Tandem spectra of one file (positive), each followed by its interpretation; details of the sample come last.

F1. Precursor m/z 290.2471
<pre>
290.248, 999 = C19H32NO+ precursor
249.042, 7
208.076, 8
205.017, 9
85.101, 12 = C6H13+
71.086, 24 = C5H11+
57.070, 51 = C4H9+
</pre>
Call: The ion is C19H32NO+. (p = 0.92). Retention time: 4.6 min.

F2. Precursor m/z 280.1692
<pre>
280.169, 647 = C19H22NO+ precursor
262.158, 30
252.175, 70 = C18H22N+ (loss of CO)
231.211, 34
202.123, 35
189.110, 23
188.107, 376 = C12H14NO+ (loss of C7H8)
175.095, 56
174.091, 999 = C11H12NO+
160.112, 26
160.076, 239 = C10H10NO+
156.081, 28
146.096, 22
146.060, 31
95.085, 22
</pre>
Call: Likely formula C19H21NO ([M+H]+, ion C19H22NO+). (p = 0.96). Retention time: 4.5 min.

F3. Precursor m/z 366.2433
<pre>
366.243, 999 = C24H32NO2+ precursor
348.233, 552 = C24H30NO+ (loss of H2O)
338.248, 326 = C23H32NO+ (loss of CO)
325.160, 111
324.231, 393 = C22H30NO+ (loss of C2H2O)
323.220, 271
309.203, 135
295.187, 93
137.133, 101 = C10H17+
123.117, 177 = C9H15+
109.101, 259 = C8H13+
95.086, 345 = C7H11+
89.060, 167
85.101, 86 = C6H13+
81.070, 167 = C6H9+
67.055, 94 = C5H7+
59.061, 343
57.070, 119 = C4H9+
</pre>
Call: The ion is C24H32NO2+. (p = 0.92). Retention time: 4.4 min.

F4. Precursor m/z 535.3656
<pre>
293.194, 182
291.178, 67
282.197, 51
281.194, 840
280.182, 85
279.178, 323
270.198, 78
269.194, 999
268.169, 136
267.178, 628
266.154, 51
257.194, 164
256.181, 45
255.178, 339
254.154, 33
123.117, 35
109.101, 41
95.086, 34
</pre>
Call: No annotation. Retention time: 4.1 min.

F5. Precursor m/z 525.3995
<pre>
243.232, 20
177.112, 87 = C8H17O4+
155.179, 22
133.086, 411 = C6H13O3+
117.091, 44 = C6H13O2+
99.117, 34
97.101, 26
89.060, 999 = C4H9O2+
87.044, 48 = C4H7O2+
85.101, 211 = C6H13+
73.065, 73 = C4H9O+
71.086, 224 = C5H11+
57.070, 261 = C4H9+
</pre>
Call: The ion is C27H57O9+. Likely class: Organooxygen compounds. (p = 0.99). Retention time: 4.6 min.

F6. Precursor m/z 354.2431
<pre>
354.245, 999 = C23H32NO2+ precursor
337.236, 75
336.232, 725 = C23H30NO+ (loss of H2O)
326.247, 162 = C22H32NO+ (loss of CO)
313.236, 73
312.232, 692 = C21H30NO+ (loss of C2H2O)
309.226, 174
298.216, 538 = C20H28NO+ (loss of C3H4O)
284.200, 557 = C19H26NO+ (loss of C4H6O)
270.185, 275 = C18H24NO+ (loss of C5H8O)
256.170, 114 = C17H22NO+ (loss of C6H10O)
244.170, 224 = C16H22NO+
230.154, 143 = C15H20NO+
123.117, 105 = C9H15+
109.101, 162 = C8H13+
95.086, 161 = C7H11+
81.070, 128 = C6H9+
59.061, 264
</pre>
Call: The ion is C23H32NO2+. (p = 1.00). Retention time: 4.5 min.

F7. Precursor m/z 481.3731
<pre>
447.347, 27
177.112, 82 = C8H17O4+
133.086, 395 = C6H13O3+
117.091, 31
99.117, 27
97.101, 28
89.060, 999 = C4H9O2+
87.044, 36
85.101, 198 = C6H13+
73.065, 58 = C4H9O+
71.086, 216 = C5H11+
57.070, 272 = C4H9+
</pre>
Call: The ion is C25H53O8+. Likely class: Organooxygen compounds. (p = 0.98). Retention time: 4.6 min.

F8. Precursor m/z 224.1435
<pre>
224.144, 999 = C16H18N+ precursor
210.123, 19
209.120, 267 = C15H15N+•
208.112, 13 = C15H14N+ (loss of CH4)
197.116, 16
196.112, 220 = C14H14N+ (loss of C2H4)
195.104, 177 = C14H13N+•
194.096, 17 = C14H12N+ (loss of C2H6)
182.096, 52 = C13H12N+ (loss of C3H6)
181.089, 20
180.080, 7
</pre>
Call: Likely formula C16H17N ([M+H]+, ion C16H18N+). (p = 0.93). Retention time: 4.7 min.

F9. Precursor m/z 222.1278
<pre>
222.128, 999 = C16H16N+ precursor
207.104, 52 = C15H13N+•
206.097, 8
194.097, 110 = C14H12N+ (loss of C2H4)
181.084, 20
180.081, 276 = C13H10N+ (loss of C3H6)
</pre>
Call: Likely formula C16H15N ([M+H]+, ion C16H16N+). Likely class: Indoles and derivatives. (p = 0.92). Retention time: 4.6 min.
Structure candidates for C16H15N [M+H]+, most likely first: 2,3,4,11-tetrahydro-1H-benzo[a]carbazole, c1ccc2c(c1)[nH]c1c3c(ccc12)CCCC3 (0.07); 7,8,9,10-tetrahydro-5H-benzo[b]carbazole, c1ccc2c(c1)[nH]c1cc3c(cc12)CCCC3 (0.06); CC1CCc2ccc3c([nH]c4ccccc43)c21 (in silico) (0.04); CC1CCn2c3ccccc3c3cccc1c32 (in silico) (0.03); not listed (0.80)

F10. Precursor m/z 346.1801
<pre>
346.180, 442 = C23H24NO2+ precursor
328.169, 187 = C23H22NO+ (loss of H2O)
318.185, 147 = C22H24NO+ (loss of CO)
305.172, 142
304.169, 852 = C21H22NO+ (loss of C2H2O)
301.161, 101
290.154, 321 = C20H20NO+ (loss of C3H4O)
286.158, 91 = C21H20N+ (loss of C2H4O2)
276.138, 136 = C19H18NO+ (loss of C4H6O)
262.159, 74 = C19H20N+ (loss of C4H4O2)
262.122, 104 = C18H16NO+ (loss of C5H8O)
236.143, 67 = C17H18N+
198.091, 317 = C13H12NO+
184.076, 258 = C12H10NO+
147.080, 110 = C10H11O+
133.065, 992 = C9H9O+
119.049, 999 = C8H7O+
105.034, 179 = C7H5O+
</pre>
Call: The ion is C23H24NO2+. (p = 0.99). Retention time: 4.0 min.

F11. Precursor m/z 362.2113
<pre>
362.211, 792 = C24H28NO2+ precursor
344.201, 348 = C24H26NO+ (loss of H2O)
334.216, 246 = C23H28NO+ (loss of CO)
321.203, 135
320.201, 999 = C22H26NO+ (loss of C2H2O)
317.193, 142
316.206, 78 = C23H26N+ (loss of CH2O2)
306.185, 280 = C21H24NO+ (loss of C3H4O)
302.190, 111 = C22H24N+ (loss of C2H4O2)
292.169, 108 = C20H22NO+ (loss of C4H6O)
278.153, 56 = C19H20NO+ (loss of C5H8O)
264.138, 54 = C18H18NO+ (loss of C6H10O)
252.139, 91 = C17H18NO+
198.092, 63 = C13H12NO+
184.076, 160 = C12H10NO+
149.133, 90 = C11H17+
135.117, 54 = C10H15+
95.086, 72 = C7H11+
</pre>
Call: The ion is C24H28NO2+. (p = 0.97). Retention time: 4.4 min.

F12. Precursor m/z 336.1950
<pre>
336.195, 443 = C22H26NO2+ precursor
318.185, 161 = C22H24NO+ (loss of H2O)
308.200, 40 = C21H26NO+ (loss of CO)
295.188, 89
294.185, 999 = C20H24NO+ (loss of C2H2O)
291.177, 130
290.190, 24
281.173, 25
280.169, 271 = C19H22NO+ (loss of C3H4O)
276.174, 29
266.154, 60 = C18H20NO+ (loss of C4H6O)
252.138, 29
238.123, 29
198.092, 20
184.076, 21
</pre>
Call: Best ion formula, uncertain: C22H26NO2+. (p = 0.82). Retention time: 4.0 min.

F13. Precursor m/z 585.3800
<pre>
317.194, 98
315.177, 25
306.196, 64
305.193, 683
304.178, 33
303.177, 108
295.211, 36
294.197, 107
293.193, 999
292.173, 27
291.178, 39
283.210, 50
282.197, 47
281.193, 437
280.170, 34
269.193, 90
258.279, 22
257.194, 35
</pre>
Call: No confident match or formula. Retention time: 4.2 min.

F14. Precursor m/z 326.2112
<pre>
326.212, 999 = C21H28NO2+ precursor
309.204, 84
308.200, 850 = C21H26NO+ (loss of H2O)
298.216, 183 = C20H28NO+ (loss of CO)
285.204, 86
284.200, 931 = C19H26NO+ (loss of C2H2O)
281.193, 362
280.206, 128 = C20H26N+ (loss of CH2O2)
270.185, 842 = C18H24NO+ (loss of C3H4O)
256.169, 405 = C17H22NO+ (loss of C4H6O)
242.154, 109 = C16H20NO+ (loss of C5H8O)
228.138, 82 = C15H18NO+ (loss of C6H10O)
214.123, 73 = C14H16NO+
188.107, 72 = C12H14NO+
174.091, 80 = C11H12NO+
109.101, 114 = C8H13+
95.086, 139 = C7H11+
81.070, 90 = C6H9+
</pre>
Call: The ion is C21H28NO2+. (p = 0.99). Retention time: 4.1 min.

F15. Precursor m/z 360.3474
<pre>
360.348, 999 = C21H46NO3+ precursor
342.183, 28
332.201, 34
318.185, 60
315.179, 19
299.313, 21
298.310, 195 = C19H40NO+ (loss of C2H6O2)
298.216, 28
276.175, 19
150.113, 82 = C6H16NO3+
132.102, 19 = C6H14NO2+
109.101, 19 = C8H13+
95.086, 25 = C7H11+
88.076, 309 = C4H10NO+
85.101, 20 = C6H13+
71.086, 37 = C5H11+
70.065, 57 = C4H8N+
57.070, 44 = C4H9+
</pre>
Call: Likely formula C21H45NO3 ([M+H]+, ion C21H46NO3+). Likely class: Organonitrogen compounds. (p = 0.92). Retention time: 4.1 min.
Structure candidates for C21H45NO3 [M+H]+, most likely first: CCCCCCCCCCCCCCCN(CCO)CCOCCO (in silico) (0.22); not listed (0.78)

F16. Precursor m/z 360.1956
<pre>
360.195, 739 = C24H26NO2+ precursor
342.185, 200 = C24H24NO+ (loss of H2O)
332.200, 166 = C23H26NO+ (loss of CO)
318.185, 841 = C22H24NO+ (loss of C2H2O)
315.177, 156
304.169, 366 = C21H22NO+ (loss of C3H4O)
300.173, 124
298.310, 609
290.154, 289 = C20H20NO+ (loss of C4H6O)
276.138, 113 = C19H18NO+ (loss of C5H8O)
212.107, 135 = C14H14NO+
198.091, 332 = C13H12NO+
184.076, 217 = C12H10NO+
147.081, 383 = C10H11O+
133.065, 999 = C9H9O+
119.049, 825 = C8H7O+
105.034, 126 = C7H5O+
88.076, 144 = C4H10NO+
</pre>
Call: The ion is C24H26NO2+. (p = 0.99). Retention time: 4.2 min.

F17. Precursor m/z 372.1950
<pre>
372.194, 999 = C23H27NNaO2+ precursor
354.247, 97
354.183, 69 = C23H25NNaO+ (loss of H2O)
344.202, 69
331.189, 81
330.185, 513 = C23H24NO+ (loss of H3NaO)
316.226, 75
316.170, 267 = C22H22NO+ (loss of CH5NaO)
302.211, 64
302.154, 114 = C21H20NO+ (loss of C2H7NaO)
267.268, 63
133.065, 76 = C9H9O+
119.049, 130 = C8H7O+
109.101, 85 = C8H13+
101.071, 197
95.086, 88 = C7H11+
81.070, 61 = C6H9+
59.061, 56
</pre>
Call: The ion is C23H27NNaO2+. Another ion of the same compound would help confirm this. (p = 0.91). Retention time: 4.4 min.

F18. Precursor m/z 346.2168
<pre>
346.217, 999 = C24H28NO+ precursor
328.205, 237 = C24H26N+ (loss of H2O)
328.169, 39
318.185, 54 = C22H24NO+ (loss of C2H4)
306.194, 40
305.191, 420 = C22H25O+ (loss of C2H3N)
304.168, 45 = C21H22NO+ (loss of C3H6)
298.310, 70
286.159, 54 = C21H20N+ (loss of C3H8O)
262.122, 35 = C18H16NO+ (loss of C6H12)
185.133, 36 = C14H17+
163.076, 32
159.117, 35 = C12H15+
149.132, 36 = C11H17+
135.117, 47 = C10H15+
119.086, 34 = C9H11+
105.070, 34 = C8H9+
59.061, 33
</pre>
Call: Formula only (level 4): C24H27NO, [M+H]+. Retention time: 4.6 min.

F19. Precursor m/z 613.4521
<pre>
177.112, 90 = C8H17O4+
155.180, 22
133.086, 397 = C6H13O3+
117.091, 66 = C6H13O2+
99.117, 33
97.101, 30
89.060, 999 = C4H9O2+
87.044, 81 = C4H7O2+
85.101, 207 = C6H13+
73.065, 77 = C4H9O+
71.086, 215 = C5H11+
57.070, 258 = C4H9+
</pre>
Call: The ion is C31H65O11+. Likely class: Organooxygen compounds. (p = 0.97). Retention time: 4.6 min.

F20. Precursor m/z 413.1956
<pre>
378.243, 45
372.194, 60
279.122, 127 = C15H19O5+
263.128, 85 = C15H19O4+
151.075, 26
135.081, 28
134.068, 46
133.065, 999 = C9H9O+
129.055, 48 = C6H9O3+
119.086, 48 = C9H11+
115.076, 58 = C6H11O2+
111.044, 39
107.086, 24
85.028, 31
83.049, 55 = C5H7O+
69.034, 102 = C4H5O+
</pre>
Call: The ion is C24H29O6+. (p = 0.92). Retention time: 4.3 min.

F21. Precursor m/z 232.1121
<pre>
232.112, 999 = C17H14N+ precursor
230.096, 9
218.092, 33
217.089, 377 = C16H11N+•
</pre>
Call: Likely formula C17H13N ([M+H]+, ion C17H14N+). Likely class: Indoles and derivatives. (p = 0.93). Retention time: 4.5 min.

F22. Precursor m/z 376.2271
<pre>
376.227, 999 = C25H30NO2+ precursor
358.217, 330 = C25H28NO+ (loss of H2O)
348.233, 143 = C24H30NO+ (loss of CO)
335.220, 79
334.216, 746 = C23H28NO+ (loss of C2H2O)
331.209, 94
320.201, 460 = C22H26NO+ (loss of C3H4O)
306.185, 271 = C21H24NO+ (loss of C4H6O)
292.170, 106 = C20H22NO+ (loss of C5H8O)
266.154, 84 = C18H20NO+
198.092, 57 = C13H12NO+
184.076, 89 = C12H10NO+
133.065, 59 = C9H9O+
123.117, 66 = C9H15+
109.101, 83 = C8H13+
95.086, 85 = C7H11+
81.070, 65 = C6H9+
59.061, 66
</pre>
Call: The ion is C25H30NO2+. (p = 0.98). Retention time: 4.5 min.

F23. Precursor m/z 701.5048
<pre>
447.347, 42
243.232, 20
177.112, 108 = C8H17O4+
155.180, 24
133.086, 447 = C6H13O3+
131.070, 27
117.091, 89 = C6H13O2+
107.070, 23
99.117, 36
97.101, 32
89.060, 999 = C4H9O2+
87.044, 107 = C4H7O2+
85.101, 205 = C6H13+
73.065, 96 = C4H9O+
71.086, 213 = C5H11+
57.070, 266 = C4H9+
</pre>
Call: Likely formula C35H72O13 ([M+H]+, ion C35H73O13+). Likely class: Organooxygen compounds. (p = 0.98). Retention time: 4.6 min.
Structure candidates for C35H72O13 [M+H]+, most likely first: CCCCCCCCCCCOCCOCCOCCOCCOCCOCCOCCOCCOCCOCCOCCOCCO (0.48); not listed (0.52)

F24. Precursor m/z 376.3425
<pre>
376.342, 999 = C21H46NO4+ precursor
328.321, 100 = C20H42NO2+ (loss of CH4O2)
285.297, 29
284.295, 314 = C18H38NO+ (loss of C3H8O3)
166.108, 45 = C6H16NO4+
162.113, 28 = C7H16NO3+
132.102, 37 = C6H14NO2+
109.101, 22 = C8H13+
104.071, 37 = C4H10NO2+
101.071, 31
95.086, 31 = C7H11+
88.076, 123 = C4H10NO+
86.060, 60 = C4H8NO+
81.070, 21 = C6H9+
74.060, 38 = C3H8NO+
58.066, 56 = C3H8N+
57.070, 25 = C4H9+
56.050, 24 = C3H6N+
</pre>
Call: Best ion formula, uncertain: C21H46NO4+. (p = 0.74). Retention time: 4.2 min.

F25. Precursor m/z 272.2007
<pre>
272.201, 999 = C18H26NO+ precursor
254.190, 29 = C18H24N+ (loss of H2O)
231.178, 27
230.154, 14 = C15H20NO+ (loss of C3H6)
216.139, 20 = C14H18NO+ (loss of C4H8)
202.123, 14 = C13H16NO+ (loss of C5H10)
190.123, 14 = C12H16NO+ (loss of C6H10)
188.107, 18 = C12H14NO+ (loss of C6H12)
176.107, 18 = C11H14NO+ (loss of C7H12)
174.091, 24 = C11H12NO+ (loss of C7H14)
162.091, 12 = C10H12NO+
160.076, 18 = C10H10NO+
97.101, 13 = C7H13+
85.101, 42 = C6H13+
71.086, 62 = C5H11+
69.070, 16 = C5H9+
62.060, 102 = C2H8NO+
57.070, 75 = C4H9+
</pre>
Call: The ion is C18H26NO+. (p = 0.96). Retention time: 4.0 min.

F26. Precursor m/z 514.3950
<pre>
497.369, 60 = C25H53O9+ (loss of NH3)
447.346, 42
371.228, 43 = C16H35O9+
264.138, 59
259.227, 47 = C15H31O3+
257.194, 89
252.138, 75
215.201, 68 = C13H27O2+
177.112, 169 = C8H17O4+
133.086, 508 = C6H13O3+
127.148, 40
117.091, 58 = C6H13O2+
89.060, 999 = C4H9O2+
87.044, 48 = C4H7O2+
85.101, 207 = C6H13+
73.065, 57 = C4H9O+
71.086, 336 = C5H11+
57.070, 135 = C4H9+
</pre>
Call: Likely formula C25H52O9 ([M+NH4]+, ion C25H56NO9+). Likely class: Organooxygen compounds. (p = 0.94). Retention time: 4.1 min.
Structure candidates for C25H52O9 [M+NH4]+, most likely first: CCCCCCCCCOCCOCCOCCOCCOCCOCCOCCOCCO (0.46); CC(C)CCCCCCOCCOCCOCCOCCOCCOCCOCCOCCO (in silico) (0.03); not listed (0.51)

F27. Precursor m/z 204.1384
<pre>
204.138, 999 = C13H18NO+ precursor
189.115, 38 = C12H15NO+•
186.128, 108 = C13H16N+ (loss of H2O)
176.107, 38 = C11H14NO+ (loss of C2H4)
175.099, 131 = C11H13NO+•
162.091, 253 = C10H12NO+ (loss of C3H6)
161.084, 218 = C10H11NO+•
160.076, 36 = C10H10NO+ (loss of C3H8)
159.117, 25 = C12H15+ (loss of CH3NO)
148.075, 40 = C9H10NO+ (loss of C4H8)
147.068, 22
134.097, 28 = C9H12N+ (loss of C4H6O)
133.065, 11 = C9H9O+ (loss of C4H9N)
131.974, 40
113.964, 78
107.086, 19 = C8H11+ (loss of C5H7NO)
70.066, 59 = C4H8N+
57.070, 12 = C4H9+
</pre>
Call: The ion is C13H18NO+. (p = 1.00). Retention time: 4.3 min.

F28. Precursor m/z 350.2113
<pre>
350.211, 471 = C23H28NO2+ precursor
332.201, 212 = C23H26NO+ (loss of H2O)
322.216, 74 = C22H28NO+ (loss of CO)
309.204, 95
308.200, 999 = C21H26NO+ (loss of C2H2O)
307.188, 37
305.193, 299
304.206, 37
295.188, 33
294.185, 282 = C20H24NO+ (loss of C3H4O)
290.190, 37
280.169, 171 = C19H22NO+ (loss of C4H6O)
266.154, 47 = C18H20NO+ (loss of C5H8O)
252.139, 38
238.123, 37
109.101, 32
95.086, 38
59.061, 57
</pre>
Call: The ion is C23H28NO2+. (p = 0.99). Retention time: 4.2 min.

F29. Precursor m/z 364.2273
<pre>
364.228, 999 = C24H30NO2+ precursor
346.217, 350 = C24H28NO+ (loss of H2O)
346.180, 78
345.204, 78
336.232, 364 = C23H30NO+ (loss of CO)
322.216, 272 = C22H28NO+ (loss of C2H2O)
321.204, 174
320.204, 63
318.188, 56
307.188, 83
254.154, 165 = C17H20NO+
242.154, 75 = C16H20NO+
240.138, 122 = C16H18NO+
226.123, 56 = C15H16NO+
109.101, 135 = C8H13+
95.086, 365 = C7H11+
81.070, 77 = C6H9+
59.061, 212
</pre>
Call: The ion is C24H30NO2+. (p = 0.97). Retention time: 4.2 min.

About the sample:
Source given for the study: environmental samples
Mass spectrometer: Q Exactive
Preparation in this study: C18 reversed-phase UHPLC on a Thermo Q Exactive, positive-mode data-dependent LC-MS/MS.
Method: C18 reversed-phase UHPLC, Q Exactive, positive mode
Project: EMP 500 Metabolomics
Keywords: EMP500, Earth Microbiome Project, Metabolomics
